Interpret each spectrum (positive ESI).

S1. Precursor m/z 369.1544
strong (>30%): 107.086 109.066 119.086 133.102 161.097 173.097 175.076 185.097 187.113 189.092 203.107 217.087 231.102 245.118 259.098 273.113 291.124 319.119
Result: Ion C18H25O8+, likely [M+H]+ of C18H24O8; structure open. RT 6.8 min.
Peak formulas, by exact mass: 107.086: C8H11+; 109.066: C7H9O+; 119.086: C9H11+; 161.097: C11H13O+; 173.097: C12H13O+; 175.076: C11H11O2+; 185.097: C13H13O+; 187.113: C13H15O+; 189.092: C12H13O2+; 203.107: C13H15O2+; 217.087: C13H13O3+; 231.102: C14H15O3+; 259.098: C15H15O4+; 273.113: C16H17O4+ loss of C2H8O4

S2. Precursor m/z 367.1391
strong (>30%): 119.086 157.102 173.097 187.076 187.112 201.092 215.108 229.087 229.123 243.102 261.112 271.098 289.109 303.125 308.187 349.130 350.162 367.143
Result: Ion C18H23O8+, likely [M+H]+ of C18H22O8; structure open. RT 5.9 min.
Peak formulas, by exact mass: 119.086: C9H11+; 157.102: C12H13+; 173.097: C12H13O+; 187.076: C12H11O2+; 187.112: C13H15O+; 201.092: C13H13O2+; 215.108: C14H15O2+; 229.087: C14H13O3+; 243.102: C15H15O3+; 271.098: C16H15O4+ loss of C2H8O4; 289.109: C16H17O5+ loss of C2H6O3; 303.125: C17H19O5+ loss of CH2O2 + H2O; 349.130: C18H21O7+ loss of H2O; 367.143: precursor

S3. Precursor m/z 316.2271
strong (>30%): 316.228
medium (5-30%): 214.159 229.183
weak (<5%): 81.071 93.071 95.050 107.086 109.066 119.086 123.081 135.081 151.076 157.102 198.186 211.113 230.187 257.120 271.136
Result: Ion formula C20H30NO2+; adduct and structure open. RT 6.4 min.
Peak formulas, by exact mass: 81.071: C6H9+; 93.071: C7H9+; 95.050: C6H7O+; 107.086: C8H11+; 109.066: C7H9O+; 119.086: C9H11+; 151.076: C9H11O2+; 157.102: C12H13+; 198.186: C12H24NO+; 229.183: C16H23N+•; 316.228: precursor

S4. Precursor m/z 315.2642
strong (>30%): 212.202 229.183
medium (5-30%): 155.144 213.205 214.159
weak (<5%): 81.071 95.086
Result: Ion formula C17H35N2O3+; adduct and structure open. RT 6.6 min.
Peak formulas, by exact mass: 155.144: C10H19O+; 212.202: C13H26NO+; 229.183: C16H23N+•
Chance of each structure for C17H34N2O3 [M+H]+: 2-[3-(decanoylamino)propyl-dimethylazaniumyl]acetate, CCCCCCCCCC(=O)NCCC[N+](C)(C)CC(=O)[O-]: 43%; other: 57%

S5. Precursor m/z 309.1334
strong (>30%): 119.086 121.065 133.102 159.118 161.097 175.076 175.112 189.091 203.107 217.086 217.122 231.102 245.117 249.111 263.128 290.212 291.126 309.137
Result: Ion C16H21O6+, likely [M+H]+ of C16H20O6; structure open. RT 6.4 min.
Peak formulas, by exact mass: 119.086: C9H11+; 121.065: C8H9O+; 159.118: C12H15+; 161.097: C11H13O+; 175.076: C11H11O2+; 175.112: C12H15O+; 189.091: C12H13O2+; 203.107: C13H15O2+; 231.102: C14H15O3+ loss of C2H6O3; 309.137: precursor

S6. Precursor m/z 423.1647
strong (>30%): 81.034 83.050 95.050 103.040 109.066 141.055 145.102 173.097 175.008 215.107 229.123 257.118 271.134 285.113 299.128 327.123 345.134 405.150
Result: Ion formula C21H27O9+; adduct and structure open. RT 6.6 min.
Peak formulas, by exact mass: 81.034: C5H5O+; 83.050: C5H7O+; 95.050: C6H7O+; 103.040: C4H7O3+; 109.066: C7H9O+; 141.055: C7H9O3+; 173.097: C12H13O+; 271.134: C17H19O3+; 285.113: C17H17O4+

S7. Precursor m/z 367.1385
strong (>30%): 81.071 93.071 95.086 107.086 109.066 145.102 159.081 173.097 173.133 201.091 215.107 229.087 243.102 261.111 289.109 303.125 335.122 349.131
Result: Ion C18H23O8+, likely [M+H]+ of C18H22O8; structure open. RT 5.5 min.
Peak formulas, by exact mass: 81.071: C6H9+; 93.071: C7H9+; 95.086: C7H11+; 107.086: C8H11+; 109.066: C7H9O+; 159.081: C11H11O+; 173.097: C12H13O+; 173.133: C13H17+; 201.091: C13H13O2+; 215.107: C14H15O2+; 229.087: C14H13O3+; 289.109: C16H17O5+ loss of C2H6O3; 303.125: C17H19O5+ loss of CH2O2 + H2O; 349.131: C18H21O7+ loss of H2O

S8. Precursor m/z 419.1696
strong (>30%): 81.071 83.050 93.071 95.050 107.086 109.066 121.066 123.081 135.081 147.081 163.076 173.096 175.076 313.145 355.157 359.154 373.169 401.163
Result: Ion formula C22H27O8+; adduct and structure open. RT 5.9 min.
Peak formulas, by exact mass: 81.071: C6H9+; 83.050: C5H7O+; 93.071: C7H9+; 95.050: C6H7O+; 107.086: C8H11+; 109.066: C7H9O+; 121.066: C8H9O+; 147.081: C10H11O+; 163.076: C10H11O2+; 173.096: C12H13O+; 175.076: C11H11O2+; 313.145: C19H21O4+; 355.157: C21H23O5+ loss of CH2O2 + H2O; 401.163: C22H25O7+ loss of H2O

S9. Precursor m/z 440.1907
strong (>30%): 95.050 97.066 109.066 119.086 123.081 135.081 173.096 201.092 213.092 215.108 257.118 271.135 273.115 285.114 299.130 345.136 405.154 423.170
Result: Ion C21H30NO9+, likely [M+NH4]+ of C21H26O9; structure open. RT 5.9 min.
Peak formulas, by exact mass: 95.050: C6H7O+; 97.066: C6H9O+; 109.066: C7H9O+; 119.086: C9H11+; 173.096: C12H13O+; 201.092: C13H13O2+; 213.092: C14H13O2+; 215.108: C14H15O2+; 271.135: C17H19O3+; 273.115: C16H17O4+; 299.130: C18H19O4+; 345.136: C19H21O6+ loss of C2H9NO3

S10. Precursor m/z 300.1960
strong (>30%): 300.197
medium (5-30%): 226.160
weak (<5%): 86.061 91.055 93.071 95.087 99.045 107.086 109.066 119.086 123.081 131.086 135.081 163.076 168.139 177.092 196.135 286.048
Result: Ion formula C19H26NO2+; adduct and structure open. RT 6.0 min.
Peak formulas, by exact mass: 86.061: C4H8NO+; 91.055: C7H7+; 93.071: C7H9+; 95.087: C7H11+; 99.045: C5H7O2+; 107.086: C8H11+; 109.066: C7H9O+; 119.086: C9H11+; 131.086: C10H11+; 163.076: C10H11O2+; 168.139: C10H18NO+; 177.092: C11H13O2+; 196.135: C11H18NO2+; 226.160: C16H20N+ loss of C3H6O2; 300.197: precursor

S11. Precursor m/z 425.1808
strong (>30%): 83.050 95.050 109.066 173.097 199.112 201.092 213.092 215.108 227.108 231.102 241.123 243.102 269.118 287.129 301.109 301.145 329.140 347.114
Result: Ion formula C21H29O9+; adduct and structure open. RT 6.1 min.
Peak formulas, by exact mass: 83.050: C5H7O+; 95.050: C6H7O+; 109.066: C7H9O+; 173.097: C12H13O+; 199.112: C14H15O+; 201.092: C13H13O2+; 213.092: C14H13O2+; 215.108: C14H15O2+; 227.108: C15H15O2+; 231.102: C14H15O3+; 241.123: C16H17O2+; 287.129: C17H19O4+; 329.140: C19H21O5+ loss of C2H8O4; 347.114: C18H19O7+ loss of C3H10O2

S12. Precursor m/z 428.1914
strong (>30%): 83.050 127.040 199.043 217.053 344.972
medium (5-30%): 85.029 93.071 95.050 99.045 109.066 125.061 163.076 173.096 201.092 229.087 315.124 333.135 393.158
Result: Ion formula C20H30NO9+; adduct and structure open. RT 5.9 min.
Peak formulas, by exact mass: 83.050: C5H7O+; 85.029: C4H5O2+; 93.071: C7H9+; 95.050: C6H7O+; 99.045: C5H7O2+; 109.066: C7H9O+; 125.061: C7H9O2+; 127.040: C6H7O3+; 163.076: C10H11O2+; 173.096: C12H13O+; 201.092: C13H13O2+; 229.087: C14H13O3+; 333.135: C18H21O6+ loss of C2H9NO3; 393.158: C20H25O8+ loss of H2O + NH3

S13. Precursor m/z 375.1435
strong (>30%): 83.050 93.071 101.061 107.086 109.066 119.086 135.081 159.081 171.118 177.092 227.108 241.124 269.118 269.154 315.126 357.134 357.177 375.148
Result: Ion C20H23O7+, likely [M+H]+ of C20H22O7; structure open. RT 6.1 min.
Peak formulas, by exact mass: 83.050: C5H7O+; 93.071: C7H9+; 101.061: C5H9O2+; 107.086: C8H11+; 109.066: C7H9O+; 119.086: C9H11+; 159.081: C11H11O+; 171.118: C13H15+; 177.092: C11H13O2+; 227.108: C15H15O2+; 241.124: C16H17O2+; 269.118: C17H17O3+; 315.126: C18H19O5+ loss of C2H4O2; 375.148: precursor
Chance of each structure for C20H22O7 [M+H]+: Saudin, CC1C(=O)OC23CCC4(C)C(=O)OCC45OC(c4ccoc4)(CC1C25C)O3: 8%; CC1CC23OC2(C1=O)C1C(C2(C)OC23)C23OC2(CCC12CO2)OC(=O)C3C: 4%; Tinosporide, CC12CC(c3ccoc3)OC(=O)C1CCC1(C)C2C2OC(=O)C1(O)C1OC21: 4%; other: 84%

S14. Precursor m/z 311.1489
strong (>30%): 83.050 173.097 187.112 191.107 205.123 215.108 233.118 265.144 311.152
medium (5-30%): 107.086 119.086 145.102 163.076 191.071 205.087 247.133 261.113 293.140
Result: Ion C16H23O6+, likely [M+H]+ of C16H22O6; structure open. RT 6.8 min.
Peak formulas, by exact mass: 83.050: C5H7O+; 107.086: C8H11+; 119.086: C9H11+; 163.076: C10H11O2+; 173.097: C12H13O+; 187.112: C13H15O+; 191.071: C11H11O3+; 191.107: C12H15O2+; 205.087: C12H13O3+; 205.123: C13H17O2+; 215.108: C14H15O2+ loss of C2H8O4; 233.118: C14H17O3+ loss of C2H6O3; 293.140: C16H21O5+ loss of H2O; 311.152: precursor

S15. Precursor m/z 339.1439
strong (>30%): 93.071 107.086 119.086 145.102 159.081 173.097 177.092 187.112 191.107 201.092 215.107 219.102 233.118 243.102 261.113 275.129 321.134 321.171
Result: Ion formula C17H23O7+; adduct and structure open. RT 6.5 min.
Peak formulas, by exact mass: 93.071: C7H9+; 107.086: C8H11+; 119.086: C9H11+; 159.081: C11H11O+; 173.097: C12H13O+; 177.092: C11H13O2+; 187.112: C13H15O+; 191.107: C12H15O2+; 201.092: C13H13O2+; 215.107: C14H15O2+; 261.113: C15H17O4+ loss of C2H6O3; 275.129: C16H19O4+ loss of CH2O2 + H2O

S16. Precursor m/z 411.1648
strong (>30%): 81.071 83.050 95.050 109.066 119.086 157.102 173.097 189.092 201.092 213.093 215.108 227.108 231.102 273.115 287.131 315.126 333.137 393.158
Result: Ion C20H27O9+, likely [M+H]+ of C20H26O9; structure open. RT 5.8 min.
Peak formulas, by exact mass: 81.071: C6H9+; 83.050: C5H7O+; 95.050: C6H7O+; 109.066: C7H9O+; 119.086: C9H11+; 157.102: C12H13+; 173.097: C12H13O+; 189.092: C12H13O2+; 201.092: C13H13O2+; 213.093: C14H13O2+; 215.108: C14H15O2+; 227.108: C15H15O2+; 287.131: C17H19O4+; 315.126: C18H19O5+ loss of C2H8O4; 393.158: C20H25O8+ loss of H2O

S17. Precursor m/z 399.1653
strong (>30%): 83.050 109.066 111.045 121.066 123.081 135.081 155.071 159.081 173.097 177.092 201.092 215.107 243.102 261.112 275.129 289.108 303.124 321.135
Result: Ion formula C19H27O9+; adduct and structure open. RT 6.6 min.
Peak formulas, by exact mass: 83.050: C5H7O+; 109.066: C7H9O+; 111.045: C6H7O2+; 121.066: C8H9O+; 155.071: C8H11O3+; 159.081: C11H11O+; 173.097: C12H13O+; 177.092: C11H13O2+; 201.092: C13H13O2+; 215.107: C14H15O2+; 275.129: C16H19O4+; 321.135: C17H21O6+ loss of C2H6O3

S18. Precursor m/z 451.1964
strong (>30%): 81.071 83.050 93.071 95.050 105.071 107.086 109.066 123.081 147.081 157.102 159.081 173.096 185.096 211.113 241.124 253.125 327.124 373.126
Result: Ion formula C23H31O9+; adduct and structure open. RT 6.2 min.
Peak formulas, by exact mass: 81.071: C6H9+; 83.050: C5H7O+; 93.071: C7H9+; 95.050: C6H7O+; 105.071: C8H9+; 107.086: C8H11+; 109.066: C7H9O+; 147.081: C10H11O+; 157.102: C12H13+; 159.081: C11H11O+; 211.113: C15H15O+; 241.124: C16H17O2+; 253.125: C17H17O2+

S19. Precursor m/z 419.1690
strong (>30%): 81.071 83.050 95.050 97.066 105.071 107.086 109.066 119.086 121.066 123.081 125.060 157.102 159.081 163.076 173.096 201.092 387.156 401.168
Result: Ion formula C22H27O8+; adduct and structure open. RT 5.5 min.
Peak formulas, by exact mass: 81.071: C6H9+; 83.050: C5H7O+; 95.050: C6H7O+; 97.066: C6H9O+; 105.071: C8H9+; 107.086: C8H11+; 109.066: C7H9O+; 119.086: C9H11+; 121.066: C8H9O+; 125.060: C7H9O2+; 157.102: C12H13+; 159.081: C11H11O+; 163.076: C10H11O2+; 173.096: C12H13O+; 201.092: C13H13O2+

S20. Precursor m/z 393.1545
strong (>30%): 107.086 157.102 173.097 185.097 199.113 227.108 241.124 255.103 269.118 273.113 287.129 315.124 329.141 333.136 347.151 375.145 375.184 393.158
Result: Ion formula C20H25O8+; adduct and structure open. RT 6.4 min.
Peak formulas, by exact mass: 107.086: C8H11+; 157.102: C12H13+; 173.097: C12H13O+; 185.097: C13H13O+; 199.113: C14H15O+; 227.108: C15H15O2+; 241.124: C16H17O2+; 255.103: C16H15O3+; 269.118: C17H17O3+; 273.113: C16H17O4+; 287.129: C17H19O4+; 315.124: C18H19O5+ loss of C2H6O3; 329.141: C19H21O5+ loss of CH2O2 + H2O; 333.136: C18H21O6+ loss of C2H4O2; 347.151: C19H23O6+ loss of CH2O2; 393.158: precursor

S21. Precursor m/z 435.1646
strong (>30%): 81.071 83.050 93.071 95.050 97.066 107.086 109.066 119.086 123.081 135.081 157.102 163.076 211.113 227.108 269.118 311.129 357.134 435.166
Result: Ion C22H27O9+, likely [M+H]+ of C22H26O9; structure open. RT 6.5 min.
Peak formulas, by exact mass: 81.071: C6H9+; 83.050: C5H7O+; 93.071: C7H9+; 95.050: C6H7O+; 97.066: C6H9O+; 107.086: C8H11+; 109.066: C7H9O+; 119.086: C9H11+; 157.102: C12H13+; 163.076: C10H11O2+; 211.113: C15H15O+; 227.108: C15H15O2+; 269.118: C17H17O3+; 435.166: precursor

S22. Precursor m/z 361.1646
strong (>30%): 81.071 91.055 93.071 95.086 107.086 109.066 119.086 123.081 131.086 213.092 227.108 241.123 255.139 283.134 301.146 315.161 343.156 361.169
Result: Ion formula C20H25O6+; adduct and structure open. RT 6.2 min.
Peak formulas, by exact mass: 81.071: C6H9+; 91.055: C7H7+; 93.071: C7H9+; 95.086: C7H11+; 107.086: C8H11+; 109.066: C7H9O+; 119.086: C9H11+; 131.086: C10H11+; 213.092: C14H13O2+; 227.108: C15H15O2+; 241.123: C16H17O2+; 255.139: C17H19O2+; 283.134: C18H19O3+ loss of C2H6O3; 301.146: C18H21O4+ loss of C2H4O2; 315.161: C19H23O4+ loss of CH2O2; 343.156: C20H23O5+ loss of H2O; 361.169: precursor

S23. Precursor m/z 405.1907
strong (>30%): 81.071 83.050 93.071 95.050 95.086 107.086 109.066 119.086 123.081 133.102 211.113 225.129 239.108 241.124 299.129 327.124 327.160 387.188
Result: Ion C22H29O7+, likely [M+H]+ of C22H28O7; structure open. RT 6.8 min.
Peak formulas, by exact mass: 81.071: C6H9+; 83.050: C5H7O+; 93.071: C7H9+; 95.050: C6H7O+; 95.086: C7H11+; 107.086: C8H11+; 109.066: C7H9O+; 119.086: C9H11+; 211.113: C15H15O+; 225.129: C16H17O+; 239.108: C16H15O2+; 241.124: C16H17O2+

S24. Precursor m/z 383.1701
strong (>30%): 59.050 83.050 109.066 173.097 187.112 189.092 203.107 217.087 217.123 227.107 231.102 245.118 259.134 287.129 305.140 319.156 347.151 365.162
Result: Ion C19H27O8+, likely [M+H]+ of C19H26O8; structure open. RT 6.5 min.
Peak formulas, by exact mass: 59.050: C3H7O+; 83.050: C5H7O+; 109.066: C7H9O+; 173.097: C12H13O+; 187.112: C13H15O+; 189.092: C12H13O2+; 217.087: C13H13O3+; 217.123: C14H17O2+; 245.118: C15H17O3+; 259.134: C16H19O3+; 287.129: C17H19O4+ loss of C2H8O4; 305.140: C17H21O5+ loss of C2H6O3; 319.156: C18H23O5+ loss of CH2O2 + H2O; 347.151: C19H23O6+ loss of 2 H2O; 365.162: C19H25O7+ loss of H2O

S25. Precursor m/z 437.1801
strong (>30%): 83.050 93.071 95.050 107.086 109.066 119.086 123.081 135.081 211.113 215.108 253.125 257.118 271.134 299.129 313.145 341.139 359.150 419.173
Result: Unknown. RT 6.5 min.

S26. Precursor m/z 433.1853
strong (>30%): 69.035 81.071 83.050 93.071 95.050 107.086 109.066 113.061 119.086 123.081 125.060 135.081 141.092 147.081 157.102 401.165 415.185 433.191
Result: Ion formula C23H29O8+; adduct and structure open. RT 6.1 min.
Peak formulas, by exact mass: 69.035: C4H5O+; 81.071: C6H9+; 83.050: C5H7O+; 93.071: C7H9+; 95.050: C6H7O+; 107.086: C8H11+; 109.066: C7H9O+; 113.061: C6H9O2+; 119.086: C9H11+; 125.060: C7H9O2+; 141.092: C8H13O2+; 147.081: C10H11O+; 157.102: C12H13+; 433.191: precursor

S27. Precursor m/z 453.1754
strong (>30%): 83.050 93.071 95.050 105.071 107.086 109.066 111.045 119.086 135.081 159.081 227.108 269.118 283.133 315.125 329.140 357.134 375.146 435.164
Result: Ion C22H29O10+, likely [M+H]+ of C22H28O10; structure open. RT 6.0 min.
Peak formulas, by exact mass: 83.050: C5H7O+; 93.071: C7H9+; 95.050: C6H7O+; 105.071: C8H9+; 107.086: C8H11+; 109.066: C7H9O+; 111.045: C6H7O2+; 119.086: C9H11+; 159.081: C11H11O+; 227.108: C15H15O2+; 269.118: C17H17O3+; 315.125: C18H19O5+; 329.140: C19H21O5+; 375.146: C20H23O7+ loss of C2H6O3

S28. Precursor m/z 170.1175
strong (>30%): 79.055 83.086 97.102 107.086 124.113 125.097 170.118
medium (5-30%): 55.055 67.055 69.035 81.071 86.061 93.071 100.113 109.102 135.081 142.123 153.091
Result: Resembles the [M+H-H2O]+ spectrum of Azelaic acid (O=C(O)CCCCCCCC(=O)O, m/z 171.1016); the precursor differs by +HN -O. 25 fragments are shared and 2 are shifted. That gives C9H16NO2+. The scaffold is a hypothesis. RT 6.1 min.
Peak formulas, by exact mass: 55.055: C4H7+; 67.055: C5H7+; 69.035: C4H5O+; 79.055: C6H7+ loss of C3H9NO2; 81.071: C6H9+ loss of C3H7NO2; 83.086: C6H11+ loss of C3H5NO2; 93.071: C7H9+ loss of C2H7NO2; 97.102: C7H13+ loss of C2H3NO2; 100.113: C6H14N+ loss of C3H2O2; 107.086: C8H11+ loss of CH5NO2; 124.113: C8H14N+ loss of CH2O2; 125.097: C8H13O+ loss of CH3NO; 153.091: C9H13O2+ loss of NH3; 170.118: precursor

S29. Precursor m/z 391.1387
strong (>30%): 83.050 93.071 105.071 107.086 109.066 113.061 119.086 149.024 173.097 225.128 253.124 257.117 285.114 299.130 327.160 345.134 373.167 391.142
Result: Ion formula C20H23O8+; adduct and structure open. RT 6.0 min.
Peak formulas, by exact mass: 83.050: C5H7O+; 93.071: C7H9+; 105.071: C8H9+; 107.086: C8H11+; 109.066: C7H9O+; 113.061: C6H9O2+; 119.086: C9H11+; 149.024: C8H5O3+; 173.097: C12H13O+; 225.128: C16H17O+; 253.124: C17H17O2+; 285.114: C17H17O4+; 299.130: C18H19O4+ loss of C2H4O4; 391.142: precursor

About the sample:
Source given for the study: environmental samples
Extract: PPL solid-phase extraction
Material: algae extract 5% in marine DOM
Method: laboratory 12
Project: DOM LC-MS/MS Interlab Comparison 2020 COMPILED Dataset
